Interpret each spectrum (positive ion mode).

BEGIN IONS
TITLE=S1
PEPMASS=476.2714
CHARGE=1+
60.045 45 C2H6NO+
86.096 999 C5H12N+
143.118 204 C7H15N2O+
171.113 130 C8H15N2O2+
193.082 59 C6H13N2O5+
201.123 83 C9H17N2O3+
239.175 38
284.196 135 C14H26N3O3+
306.166 49 C12H24N3O6+
371.228 72 C17H31N4O5+
END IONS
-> C20H38N5O8+; most likely C20H37N5O8 as [M+H]+. No structure assigned. Estimated probability 0.98. Elutes at 3.9 min.

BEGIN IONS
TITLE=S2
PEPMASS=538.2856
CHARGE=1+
69.033 290 C4H5O+
70.065 684
87.044 174 C4H7O2+
97.028 204 C5H5O2+
115.039 215 C5H7O3+
133.050 260 C5H9O4+
133.101 266 C10H13+
191.143 173 C13H19O+
209.153 999 C13H21O2+
227.164 261 C13H23O3+
END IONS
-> The ion is C24H44NO12+. Estimated probability 0.92. Elutes at 3.9 min.

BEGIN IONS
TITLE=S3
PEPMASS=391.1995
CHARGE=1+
56.050 217 C3H6N+
70.065 192 C4H8N+
82.065 212 C5H8N+
86.096 441 C5H12N+
104.053 292 C4H10NS+
127.086 999 C6H11N2O+
143.118 213 C7H15N2O+
175.090 511 C7H15N2OS+
189.123 304 C8H17N2O3+
203.085 341
END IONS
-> C16H31N4O5S+; most likely C16H30N4O5S as [M+H]+. No structure assigned. Estimated probability 0.98. Elutes at 3.9 min.

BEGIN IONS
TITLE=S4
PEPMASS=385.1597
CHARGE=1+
70.065 89 C4H8N+
85.028 76 C4H5O2+
118.065 266 C8H8N+
130.065 197 C9H8N+
132.081 48 C9H10N+
146.060 156 C9H8NO+
160.076 282 C10H10NO+
170.060 98 C11H8NO+
188.070 279 C11H10NO2+
206.081 999 C11H12NO3+
END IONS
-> C17H25N2O8+; most likely C17H21NO8 as [M+NH4]+. No structure assigned. Estimated probability 0.98. Elutes at 3.9 min.
Chance of each structure for C17H21NO8 [M+NH4]+: O=C(O)C(Cc1c[nH]c2ccccc12)OC1OC(CO)C(O)C(O)C1O (in silico) (0.12); none of these (0.88)

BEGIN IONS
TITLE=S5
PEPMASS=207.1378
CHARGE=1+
67.054 244 C5H7+
95.085 999 C7H11+
119.049 332 C8H7O+
119.085 179 C9H11+
123.080 485 C8H11O+
147.044 267
149.096 489 C10H13O+
175.039 346
189.127 188 C13H17O+
207.138 342 C13H19O2+ (precursor)
END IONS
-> The ion is C13H19O2+. Estimated probability 1.00. Elutes at 3.9 min.

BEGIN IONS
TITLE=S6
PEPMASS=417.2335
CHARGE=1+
55.054 95 C4H7+
70.065 168 C4H8N+
72.081 607 C4H10N+
84.081 71 C5H10N+
86.096 999 C5H12N+
102.055 70 C4H8NO2+
129.102 97 C6H13N2O+
159.092 83 C10H11N2+
215.138 98 C10H19N2O3+
255.065 130
END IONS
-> C18H33N4O7+; most likely C18H32N4O7 as [M+H]+. No structure assigned. Estimated probability 0.94. Elutes at 3.9 min.

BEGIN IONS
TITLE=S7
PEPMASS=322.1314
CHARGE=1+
97.011 407 C5H5S+
109.101 478 C8H13+
132.011 441 C4H6NO2S+
137.096 374 C9H13O+
212.110 412 C11H18NOS+
240.105 536 C12H18NO2S+
258.116 999 C12H20NO3S+
259.099 769 C12H19O4S+
286.110 444 C13H20NO4S+
322.132 861 C13H24NO6S+ (precursor)
END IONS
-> C13H24NO6S+; most likely C13H23NO6S as [M+H]+. No structure assigned. Estimated probability 0.97. Elutes at 3.9 min.

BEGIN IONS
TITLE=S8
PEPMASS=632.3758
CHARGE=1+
70.065 999 C4H8N+
84.081 444 C5H10N+
86.096 197 C5H12N+
120.081 301 C8H10N+
129.102 196 C6H13N2O+
130.050 191 C5H8NO3+
147.076 272 C5H11N2O3+
217.133 253 C13H17N2O+
391.196 363 C19H27N4O5+
632.375 566 C31H50N7O7+ (precursor)
END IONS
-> C31H50N7O7+; most likely C31H49N7O7 as [M+H]+. No structure assigned. Estimated probability 0.91. Elutes at 4.0 min.

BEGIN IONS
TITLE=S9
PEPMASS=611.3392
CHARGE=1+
70.065 999 C4H8N+
72.081 374 C4H10N+
143.118 187 C7H15N2O+
181.097 143 C9H13N2O2+
209.092 114 C10H13N2O3+
215.139 542 C10H19N2O3+
351.202 273
379.197 120
397.207 282 C18H29N4O6+
611.338 93 C28H47N6O9+ (precursor)
END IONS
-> C28H47N6O9+; most likely C28H46N6O9 as [M+H]+. No structure assigned. Class: Polypeptides. Estimated probability 0.92. Elutes at 4.0 min.
Chance of each structure for C28H46N6O9 [M+H]+: CC(NC(=O)C1CCCN1C(=O)C(N)CCC(=O)O)C(=O)NC(C(=O)N1CCCC1C(=O)NC(C(=O)O)C(C)C)C(C)C (in silico) (0.17); none of these (0.83)

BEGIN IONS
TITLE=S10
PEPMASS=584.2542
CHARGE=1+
109.101 293 C8H13+
137.096 557 C9H13O+
145.028 313 C9H5O2+
147.080 222 C10H11O+
161.096 999 C11H13O+
165.091 970 C10H13O2+
177.055 592 C10H9O3+
207.101 852 C12H15O3+
225.112 744 C12H17O4+
387.164 455 C18H27O9+
END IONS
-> The ion is C24H42NO15+. Estimated probability 0.99. Elutes at 4.0 min.

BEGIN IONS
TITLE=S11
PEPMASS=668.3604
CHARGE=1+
70.065 999 C4H8N+
72.081 96 C4H10N+
86.096 147 C5H12N+
110.071 316 C5H8N3+
141.102 271 C7H13N2O+
169.097 309 C8H13N2O2+
215.139 238 C10H19N2O3+
268.165 108 C13H22N3O3+
355.160 92
454.229 456 C20H32N5O7+
END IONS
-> C30H50N7O10+; most likely C30H49N7O10 as [M+H]+. No structure assigned. Estimated probability 0.94. Elutes at 4.0 min.

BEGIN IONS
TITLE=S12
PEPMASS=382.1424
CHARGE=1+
87.026 230 C4H7S+
106.065 999 C7H8N+
114.037 271 C5H8NS+
118.065 257 C8H8N+
160.042 479 C6H10NO2S+
178.086 415 C10H12NO2+
206.081 231 C11H12NO3+
223.107 338 C11H15N2O3+
333.090 351 C16H17N2O4S+
365.115 225 C17H21N2O5S+
END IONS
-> C17H24N3O5S+; most likely C17H23N3O5S as [M+H]+. No structure assigned. Estimated probability 0.79. Elutes at 4.0 min.
Chance of each structure for C17H23N3O5S [M+H]+: COC(=O)C(NC(=O)C(N)c1ccccc1)C1NC(C(=O)O)C(C)(C)S1 (in silico) (0.14); none of these (0.86)

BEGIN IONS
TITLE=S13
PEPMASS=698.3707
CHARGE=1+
70.065 999 C4H8N+
72.081 89 C4H10N+
110.071 79 C5H8N3+
127.086 500 C6H11N2O+
155.081 394 C7H11N2O2+
169.133 81 C9H17N2O+
252.134 122 C12H18N3O3+
323.207 83
351.202 110
698.371 176 C31H52N7O11+ (precursor)
END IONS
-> C31H52N7O11+; most likely C31H51N7O11 as [M+H]+. No structure assigned. Estimated probability 0.91. Elutes at 4.0 min.
Chance of each structure for C31H51N7O11 [M+H]+: CCC(C)C(NC(=O)C(CCC(=O)O)NC(=O)C(CO)NC(=O)C(NC(=O)C1CCCN1C(=O)C1CCCN1C(=O)CN)C(C)C)C(=O)O (in silico) (0.07); CC(C)CC(NC(=O)C(CCC(=O)O)NC(=O)C(CO)NC(=O)C(NC(=O)C1CCCN1C(=O)C1CCCN1C(=O)CN)C(C)C)C(=O)O (in silico) (0.06); none of these (0.87)

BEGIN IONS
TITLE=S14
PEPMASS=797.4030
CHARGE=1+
70.065 999 C4H8N+
72.081 128 C4H10N+
84.044 153 C4H6NO+
102.055 130 C4H8NO2+
116.071 71 C5H10NO2+
141.102 277 C7H13N2O+
169.097 346 C8H13N2O2+
215.139 146 C10H19N2O3+
268.165 82 C13H22N3O3+
583.271 617 C25H39N6O10+
END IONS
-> C35H57N8O13+; most likely C35H56N8O13 as [M+H]+. No structure assigned. Estimated probability 0.92. Elutes at 4.0 min.

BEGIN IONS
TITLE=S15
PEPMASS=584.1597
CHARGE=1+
70.065 314
86.096 220
110.071 110
117.033 183 C8H5O+
120.081 106
145.028 478 C9H5O2+
165.091 95 C10H13O2+
177.054 999 C10H9O3+
181.049 200 C9H9O4+
207.101 88 C12H15O3+
END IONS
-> Ion formula probably C25H30NO15+. Estimated probability 0.66. Elutes at 4.0 min.

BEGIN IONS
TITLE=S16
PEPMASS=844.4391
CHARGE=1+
70.065 999 C4H8N+
84.044 227 C4H6NO+
86.096 269 C5H12N+
101.071 133 C4H9N2O+
129.066 92 C5H9N2O2+
173.128 181 C8H17N2O2+
199.107 167 C9H15N2O3+
227.102 185 C10H15N2O4+
355.160 155
557.292 240
END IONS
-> C36H62N9O14+; most likely C36H61N9O14 as [M+H]+. No structure assigned. Estimated probability 0.95. Elutes at 4.0 min.

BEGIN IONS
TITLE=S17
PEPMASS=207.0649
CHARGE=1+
119.049 726 C8H7O+
120.081 154
132.021 79
147.044 642 C9H7O2+
149.023 59 C8H5O3+
157.039 74
161.095 58
175.039 999 C10H7O3+
179.070 68 C10H11O3+
207.065 482 C11H11O4+ (precursor)
END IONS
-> The ion is best explained as C11H11O4+. Elutes at 4.0 min.

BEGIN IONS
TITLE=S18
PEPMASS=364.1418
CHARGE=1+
76.021 373 C2H6NS+
109.028 268 C6H5O2+
120.081 226 C8H10N+
122.027 999 C3H8NO2S+
202.017 224 C7H8NO4S+
225.112 365 C12H17O4+
229.089 650 C11H17O3S+
282.115 273 C14H20NO3S+
328.121 337 C15H22NO5S+
364.141 640 C15H26NO7S+ (precursor)
END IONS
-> C15H26NO7S+; most likely C15H25NO7S as [M+H]+. No structure assigned. Estimated probability 0.89. Elutes at 4.0 min.
Chance of each structure for C15H25NO7S [M+H]+: NC(CSC(CC(=O)CCCCCCCC(=O)O)C(=O)O)C(=O)O (in silico) (0.17); none of these (0.83)

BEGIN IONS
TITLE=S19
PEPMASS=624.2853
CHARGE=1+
69.033 302 C4H5O+
70.065 198
85.028 309 C4H5O2+
97.028 392 C5H5O2+
109.101 230 C8H13+
120.081 371
127.039 197 C6H7O3+
133.101 308 C10H13+
191.143 210 C13H19O+
209.153 999 C13H21O2+
END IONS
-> The ion is C27H46NO15+. Estimated probability 0.98. Elutes at 4.1 min.

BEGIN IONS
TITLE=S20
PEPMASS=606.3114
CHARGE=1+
70.065 999 C4H8N+
72.081 114 C4H10N+
86.096 120 C5H12N+
110.071 81 C5H8N3+
120.081 81 C8H10N+
136.076 441 C8H10NO+
215.139 660 C10H19N2O3+
265.118 88 C13H17N2O4+
293.113 106 C14H17N2O5+
314.208 54 C15H28N3O4+
END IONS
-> C29H44N5O9+; most likely C29H43N5O9 as [M+H]+. No structure assigned. Estimated probability 0.95. Elutes at 4.1 min.
Chance of each structure for C29H43N5O9 [M+H]+: CC(C)C(NC(=O)C1CCCN1C(=O)C(NC(=O)C(CCC(=O)O)NC(=O)C(N)Cc1ccc(O)cc1)C(C)C)C(=O)O (in silico) (0.20); none of these (0.80)

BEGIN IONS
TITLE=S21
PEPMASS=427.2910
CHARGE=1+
70.065 999 C4H8N+
72.081 286 C4H10N+
86.096 236 C5H12N+
116.070 52 C5H10NO2+
181.133 40
185.165 70 C10H21N2O+
213.159 40 C11H21N2O2+
215.139 777 C10H19N2O3+
229.154 49 C11H21N2O3+
427.292 53 C21H39N4O5+ (precursor)
END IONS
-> C21H39N4O5+; most likely C21H38N4O5 as [M+H]+. No structure assigned. Estimated probability 0.99. Elutes at 4.1 min.
Chance of each structure for C21H38N4O5 [M+H]+: CC(C)CC(NC(=O)C(N)C(C)C)C(=O)N1CCCC1C(=O)NC(C(=O)O)C(C)C (0.15); CCC(C)C(NC(=O)C(N)C(C)C)C(=O)N1CCCC1C(=O)NC(C(=O)O)C(C)C (in silico) (0.07); none of these (0.78)

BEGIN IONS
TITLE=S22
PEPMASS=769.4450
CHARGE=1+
70.065 999 C4H8N+
72.081 451 C4H10N+
86.096 71 C5H12N+
110.071 79 C5H8N3+
143.118 91 C7H15N2O+
171.113 118 C8H15N2O2+
183.149 112 C10H19N2O+
203.102 515 C8H15N2O4+
240.134 138 C11H18N3O3+
413.238 330
END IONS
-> C35H61N8O11+; most likely C35H60N8O11 as [M+H]+. No structure assigned. Estimated probability 0.91. Elutes at 4.1 min.

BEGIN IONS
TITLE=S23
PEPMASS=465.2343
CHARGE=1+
70.065 82 C4H8N+
72.081 37
86.096 285 C5H12N+
120.081 999 C8H10N+
136.076 43 C8H10NO+
143.118 126 C7H15N2O+
148.060 46 C5H10NO4+
171.112 48 C8H15N2O2+
295.129 203 C14H19N2O5+
318.181 41 C17H24N3O3+
END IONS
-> C22H33N4O7+; most likely C22H32N4O7 as [M+H]+. No structure assigned. Estimated probability 1.00. Elutes at 4.2 min.
Chance of each structure for C22H32N4O7 [M+H]+: CC(C)CC(NC(=O)CN)C(=O)NC(Cc1ccccc1)C(=O)NC(CCC(=O)O)C(=O)O (in silico) (0.16); CCC(C)C(NC(=O)CN)C(=O)NC(Cc1ccccc1)C(=O)NC(CCC(=O)O)C(=O)O (in silico) (0.04); none of these (0.80)

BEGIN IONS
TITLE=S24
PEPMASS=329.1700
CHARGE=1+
70.065 999 C4H8N+
86.096 86 C5H12N+
101.023 89 C4H5O3+
116.070 101 C5H10NO2+
124.076 35
154.123 21
170.081 304 C8H12NO3+
182.117 25
198.076 359 C9H12NO4+
311.159 50 C15H23N2O5+
END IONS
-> C15H25N2O6+; most likely C15H24N2O6 as [M+H]+. No structure assigned. Estimated probability 0.97. Elutes at 4.2 min.

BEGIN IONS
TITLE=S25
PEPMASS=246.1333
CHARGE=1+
69.070 111 C5H9+
86.060 228 C4H8NO+
86.096 999 C5H12N+
87.044 698 C4H7O2+
114.055 639 C5H8NO2+
115.039 308 C5H7O3+
132.102 336 C6H14NO2+
182.117 544 C10H16NO2+
200.128 125 C10H18NO3+
228.123 241 C11H18NO4+
END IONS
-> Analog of 2-(3-carboxypropanoylamino)-3-methylpentanoic acid (CCC(C)C(N=C(O)CCC(=O)O)C(=O)O); mass difference +14.0157, +CH2. That gives C11H19NO5 ([M+H]+). Suggests one more CH2 (methylated form or homolog). The formula is firmer than the structure. Elutes at 4.2 min.

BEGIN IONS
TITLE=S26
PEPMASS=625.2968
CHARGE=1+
70.065 922 C4H8N+
86.096 65 C5H12N+
120.081 999 C8H10N+
187.107 836 C8H15N2O3+
217.097 117 C12H13N2O2+
274.118 81 C14H16N3O3+
292.128 81 C14H18N3O4+
317.065 142 C16H13O7+
411.201 204
439.197 119 C23H27N4O5+
END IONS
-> C31H41N6O8+; most likely C31H40N6O8 as [M+H]+. No structure assigned. Estimated probability 0.97. Elutes at 4.2 min.
Chance of each structure for C31H40N6O8 [M+H]+: CC(NC(=O)C1CCCN1C(=O)C(Cc1ccccc1)NC(=O)CNC(=O)C(CO)NC(=O)C(N)Cc1ccccc1)C(=O)O (in silico) (0.21); none of these (0.79)

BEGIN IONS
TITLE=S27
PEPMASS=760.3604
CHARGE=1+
70.065 472 C4H8N+
72.081 421 C4H10N+
84.044 999 C4H6NO+
86.096 479 C5H12N+
101.071 981 C4H9N2O+
136.075 602 C8H10NO+
159.092 440 C10H11N2+
358.135 773
544.213 722 C24H30N7O8+
643.283 399 C29H39N8O9+
END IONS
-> C34H50N9O11+; most likely C34H49N9O11 as [M+H]+. No structure assigned. Class: Polypeptides. Estimated probability 0.92. Elutes at 4.3 min.
Chance of each structure for C34H49N9O11 [M+H]+: CC(C)C(NC(=O)C(NC(=O)C(Cc1c[nH]c2ccccc12)NC(=O)C(CCC(N)=O)NC(=O)C(CC(=O)O)NC(=O)C(N)CC(N)=O)C(C)C)C(=O)O (in silico) (0.20); none of these (0.80)

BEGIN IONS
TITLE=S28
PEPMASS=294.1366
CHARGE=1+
67.054 579 C5H7+
85.010 330 C4H5S+
88.039 338 C3H6NO2+
109.101 999 C8H13+
141.073 562 C8H13S+
177.055 539
230.121 575 C11H20NO2S+
258.115 580 C12H20NO3S+
276.126 646 C12H22NO4S+
294.135 368 C12H24NO5S+ (precursor)
END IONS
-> C12H24NO5S+; most likely C12H23NO5S as [M+H]+. No structure assigned. Estimated probability 0.98. Elutes at 4.3 min.

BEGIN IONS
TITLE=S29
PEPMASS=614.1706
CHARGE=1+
70.065 259
72.081 183
86.096 730
110.071 130
119.049 352 C8H7O+
120.081 183
147.044 250 C9H7O2+
175.039 523 C10H7O3+
181.049 205 C9H9O4+
207.065 999 C11H11O4+
END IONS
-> The ion is C26H32NO16+. Estimated probability 0.94. Elutes at 4.3 min.

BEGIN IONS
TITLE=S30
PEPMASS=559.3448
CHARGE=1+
70.065 79 C4H8N+
86.096 999 C5H12N+
171.113 93 C8H15N2O2+
173.128 68 C8H17N2O2+
297.155 95
315.165 124 C13H23N4O5+
400.254 79 C18H34N5O5+
410.239 96 C19H32N5O5+
428.249 93 C19H34N5O6+
559.344 122 C25H47N6O8+ (precursor)
END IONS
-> C25H47N6O8+; most likely C25H46N6O8 as [M+H]+. No structure assigned. Class: Carboxylic acids and derivatives. Estimated probability 0.97. Elutes at 4.3 min.

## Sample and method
Species: Mus musculus
Acquired on: Q Exactive
Sample: material: cecum; extract: 70% methanol
Data set: BAAT knockout mouse metabolome
Accession: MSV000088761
